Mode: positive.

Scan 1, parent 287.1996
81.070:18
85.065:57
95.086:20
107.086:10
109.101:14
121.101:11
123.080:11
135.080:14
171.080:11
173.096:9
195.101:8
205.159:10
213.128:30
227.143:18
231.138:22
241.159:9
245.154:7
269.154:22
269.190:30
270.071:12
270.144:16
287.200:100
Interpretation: Ion formula C19H27O2+; adduct and structure open. RT 10.9 min.
Assigned peaks: 287.200 C19H27O2+ precursor; 269.190 C19H25O+; 245.154 C16H21O2+; 241.159 C17H21O+; 231.138 C15H19O2+; 227.143 C16H19O+; 213.128 C15H17O+; 205.159 C14H21O+; 173.096 C12H13O+; 171.080 C12H11O+; 135.080 C9H11O+; 123.080 C8H11O+; 121.101 C9H13+; 109.101 C8H13+; 107.086 C8H11+; 95.086 C7H11+; 85.065 C5H9O+; 81.070 C6H9+

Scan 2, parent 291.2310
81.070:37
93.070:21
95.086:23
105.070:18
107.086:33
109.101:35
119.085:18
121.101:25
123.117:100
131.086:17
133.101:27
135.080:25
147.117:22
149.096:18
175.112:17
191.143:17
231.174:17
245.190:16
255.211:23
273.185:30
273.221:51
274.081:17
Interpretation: Ion formula C19H31O2+; adduct and structure open. RT 11.0 min.
Assigned peaks: 273.221 C19H29O+; 255.211 C19H27+; 245.190 C17H25O+; 231.174 C16H23O+; 191.143 C13H19O+; 175.112 C12H15O+; 149.096 C10H13O+; 147.117 C11H15+; 135.080 C9H11O+; 133.101 C10H13+; 131.086 C10H11+; 123.117 C9H15+; 121.101 C9H13+; 119.085 C9H11+; 109.101 C8H13+; 107.086 C8H11+; 105.070 C8H9+; 95.086 C7H11+; 93.070 C7H9+; 81.070 C6H9+

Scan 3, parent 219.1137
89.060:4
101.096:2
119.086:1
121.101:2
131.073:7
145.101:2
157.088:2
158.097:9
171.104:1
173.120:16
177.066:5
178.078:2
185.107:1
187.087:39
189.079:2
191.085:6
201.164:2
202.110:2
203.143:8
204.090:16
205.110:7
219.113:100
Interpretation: C12H15N2O2+; most likely C12H14N2O2 as [M+H]+. No structure assigned. RT 11.0 min.
Assigned peaks: 219.113 C12H15N2O2+ precursor; 204.090 C11H12N2O2+•; 187.087 C11H11N2O+; 177.066 C9H9N2O2+; 158.097 C11H12N+; 131.073 C9H9N+•; 121.101 C9H13+
Chance of each structure for C12H14N2O2 [M+H]+: 0.31 2,2,4-trimethyl-6-nitro-1H-quinoline, CC1=CC(C)(C)Nc2ccc([N+](=O)[O-])cc21; 0.21 2,2,4-trimethyl-7-nitro-1H-quinoline, CC1=CC(C)(C)Nc2cc([N+](=O)[O-])ccc21; 0.06 1,3,3-trimethyl-2-methylidene-5-nitroindole, C=C1N(C)c2ccc([N+](=O)[O-])cc2C1(C)C; 0.42 something else

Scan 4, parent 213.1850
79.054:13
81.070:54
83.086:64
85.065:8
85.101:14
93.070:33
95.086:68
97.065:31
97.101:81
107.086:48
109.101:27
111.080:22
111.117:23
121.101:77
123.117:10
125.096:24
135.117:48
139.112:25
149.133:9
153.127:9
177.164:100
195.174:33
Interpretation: C13H24O2, seen as [M+H]+. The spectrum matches delta-Tridecalactone, CCCCCCCCC1CCCC(=O)O1 (MSI level 2). RT 11.0 min.
Assigned peaks: 195.174 C13H23O+; 177.164 C13H21+; 153.127 C10H17O+; 149.133 C11H17+; 139.112 C9H15O+; 135.117 C10H15+; 125.096 C8H13O+; 123.117 C9H15+; 111.117 C8H15+; 109.101 C8H13+; 107.086 C8H11+; 97.101 C7H13+; 95.086 C7H11+; 93.070 C7H9+; 85.101 C6H13+; 83.086 C6H11+; 81.070 C6H9+

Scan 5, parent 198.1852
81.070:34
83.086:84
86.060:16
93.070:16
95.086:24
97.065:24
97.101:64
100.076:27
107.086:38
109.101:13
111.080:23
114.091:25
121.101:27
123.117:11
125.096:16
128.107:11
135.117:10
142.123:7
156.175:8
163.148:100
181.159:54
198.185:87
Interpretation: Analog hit: 3-hydroxylauric acid | CCCCCCCCCC(O)CC(=O)O | [M+H-H2O]+ | delta -0.9840 | +HN -O. That gives C12H24NO+. Most simply O replaced by NH (such as acid to amide), position undetermined. RT 10.9 min.
Assigned peaks: 198.185 C12H24NO+ precursor; 181.159 C12H21O+; 163.148 C12H19+; 142.123 C8H16NO+; 135.117 C10H15+; 128.107 C7H14NO+; 125.096 C8H13O+; 123.117 C9H15+; 121.101 C9H13+; 114.091 C6H12NO+; 111.080 C7H11O+; 109.101 C8H13+; 107.086 C8H11+; 100.076 C5H10NO+; 97.101 C7H13+; 97.065 C6H9O+; 95.086 C7H11+; 93.070 C7H9+; 86.060 C4H8NO+; 83.086 C6H11+; 81.070 C6H9+

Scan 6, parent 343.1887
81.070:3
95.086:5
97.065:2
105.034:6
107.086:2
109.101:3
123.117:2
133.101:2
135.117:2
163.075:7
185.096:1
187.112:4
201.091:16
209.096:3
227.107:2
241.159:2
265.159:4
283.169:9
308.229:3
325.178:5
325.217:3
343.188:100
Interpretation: Ion formula C19H28NaO4+; adduct and structure open. Another ion of the same compound would help confirm this. RT 11.0 min.
Assigned peaks: 343.188 C19H28NaO4+ precursor; 325.178 C19H26NaO3+; 283.169 C19H23O2+; 265.159 C19H21O+; 241.159 C17H21O+; 201.091 C13H13O2+; 187.112 C13H15O+; 185.096 C13H13O+; 163.075 C10H11O2+; 135.117 C10H15+; 133.101 C10H13+; 123.117 C9H15+; 109.101 C8H13+; 107.086 C8H11+; 105.034 C7H5O+; 97.065 C6H9O+; 95.086 C7H11+; 81.070 C6H9+

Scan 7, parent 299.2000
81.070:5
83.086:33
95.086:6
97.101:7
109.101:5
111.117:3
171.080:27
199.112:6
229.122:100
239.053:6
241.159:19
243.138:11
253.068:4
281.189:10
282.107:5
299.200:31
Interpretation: Ion formula C20H27O2+; adduct and structure open. RT 10.9 min.
Assigned peaks: 299.200 C20H27O2+ precursor; 281.189 C20H25O+; 243.138 C16H19O2+; 241.159 C17H21O+; 229.122 C15H17O2+; 199.112 C14H15O+; 171.080 C12H11O+; 109.101 C8H13+; 97.101 C7H13+; 95.086 C7H11+; 83.086 C6H11+; 81.070 C6H9+

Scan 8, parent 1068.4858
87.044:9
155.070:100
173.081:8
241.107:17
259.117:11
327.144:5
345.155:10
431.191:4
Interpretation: C48H78NO25+; most likely C48H74O25 as [M+NH4]+. No structure assigned. RT 10.9 min.
Assigned peaks: 345.155 C16H25O8+; 327.144 C16H23O7+; 259.117 C12H19O6+; 241.107 C12H17O5+; 173.081 C8H13O4+; 155.070 C8H11O3+; 87.044 C4H7O2+
Chance of each structure for C48H74O25 [M+NH4]+: 0.21 CC(O)CC(=O)OC(C)CC(=O)OC(C)CC(=O)OC(C)CC(=O)OC(C)CC(=O)OC(C)CC(=O)OC(C)CC(=O)OC(C)CC(=O)OC(C)CC(=O)OC(C)CC(=O)OC(C)CC(=O)OC(C)CC(=O)O (in silico); 0.79 something else

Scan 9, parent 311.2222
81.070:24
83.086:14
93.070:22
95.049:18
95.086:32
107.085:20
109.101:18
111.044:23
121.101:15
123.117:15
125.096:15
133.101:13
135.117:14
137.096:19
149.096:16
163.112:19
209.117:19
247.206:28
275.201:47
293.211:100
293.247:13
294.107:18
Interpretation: Ion formula C18H31O4+; adduct and structure open. RT 10.9 min.
Assigned peaks: 293.211 C18H29O3+; 275.201 C18H27O2+; 247.206 C17H27O+; 209.117 C12H17O3+; 163.112 C11H15O+; 149.096 C10H13O+; 137.096 C9H13O+; 135.117 C10H15+; 133.101 C10H13+; 125.096 C8H13O+; 123.117 C9H15+; 121.101 C9H13+; 111.044 C6H7O2+; 109.101 C8H13+; 107.085 C8H11+; 95.086 C7H11+; 95.049 C6H7O+; 93.070 C7H9+; 83.086 C6H11+; 81.070 C6H9+

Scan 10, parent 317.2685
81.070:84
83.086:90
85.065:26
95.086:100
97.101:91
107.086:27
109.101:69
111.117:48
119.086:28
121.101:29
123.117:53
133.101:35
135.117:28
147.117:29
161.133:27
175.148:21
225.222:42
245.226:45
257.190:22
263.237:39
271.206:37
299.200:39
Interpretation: C18H37O4+; most likely C18H36O4 as [M+H]+. No structure assigned. RT 10.9 min.
Assigned peaks: 263.237 C18H31O+; 245.226 C18H29+; 225.222 C15H29O+; 161.133 C12H17+; 147.117 C11H15+; 135.117 C10H15+; 133.101 C10H13+; 123.117 C9H15+; 121.101 C9H13+; 119.086 C9H11+; 111.117 C8H15+; 109.101 C8H13+; 107.086 C8H11+; 97.101 C7H13+; 95.086 C7H11+; 85.065 C5H9O+; 83.086 C6H11+; 81.070 C6H9+

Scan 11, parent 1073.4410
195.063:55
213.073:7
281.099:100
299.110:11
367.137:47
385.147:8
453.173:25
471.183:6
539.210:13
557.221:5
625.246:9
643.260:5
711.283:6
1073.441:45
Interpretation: C48H74NaO25+; most likely C48H74O25 as [M+Na]+. No structure assigned. Likely class: Carboxylic acids and derivatives. RT 10.9 min.
Assigned peaks: 1073.441 C48H74NaO25+ precursor; 367.137 C16H24NaO8+; 299.110 C12H20NaO7+; 281.099 C12H18NaO6+; 213.073 C8H14NaO5+; 195.063 C8H12NaO4+
Chance of each structure for C48H74O25 [M+Na]+: 0.22 CC(O)CC(=O)OC(C)CC(=O)OC(C)CC(=O)OC(C)CC(=O)OC(C)CC(=O)OC(C)CC(=O)OC(C)CC(=O)OC(C)CC(=O)OC(C)CC(=O)OC(C)CC(=O)OC(C)CC(=O)OC(C)CC(=O)O (in silico); 0.78 something else

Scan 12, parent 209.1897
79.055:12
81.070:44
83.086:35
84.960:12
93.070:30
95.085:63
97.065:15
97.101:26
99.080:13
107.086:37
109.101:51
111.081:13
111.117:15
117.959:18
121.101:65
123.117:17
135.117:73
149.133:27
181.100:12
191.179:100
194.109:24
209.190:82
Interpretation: Ion formula C14H25O+; adduct and structure open. RT 11.0 min.
Assigned peaks: 209.190 C14H25O+ precursor; 191.179 C14H23+; 149.133 C11H17+; 135.117 C10H15+; 123.117 C9H15+; 121.101 C9H13+; 111.117 C8H15+; 111.081 C7H11O+; 109.101 C8H13+; 107.086 C8H11+; 99.080 C6H11O+; 97.101 C7H13+; 97.065 C6H9O+; 95.085 C7H11+; 93.070 C7H9+; 83.086 C6H11+; 81.070 C6H9+; 79.055 C6H7+
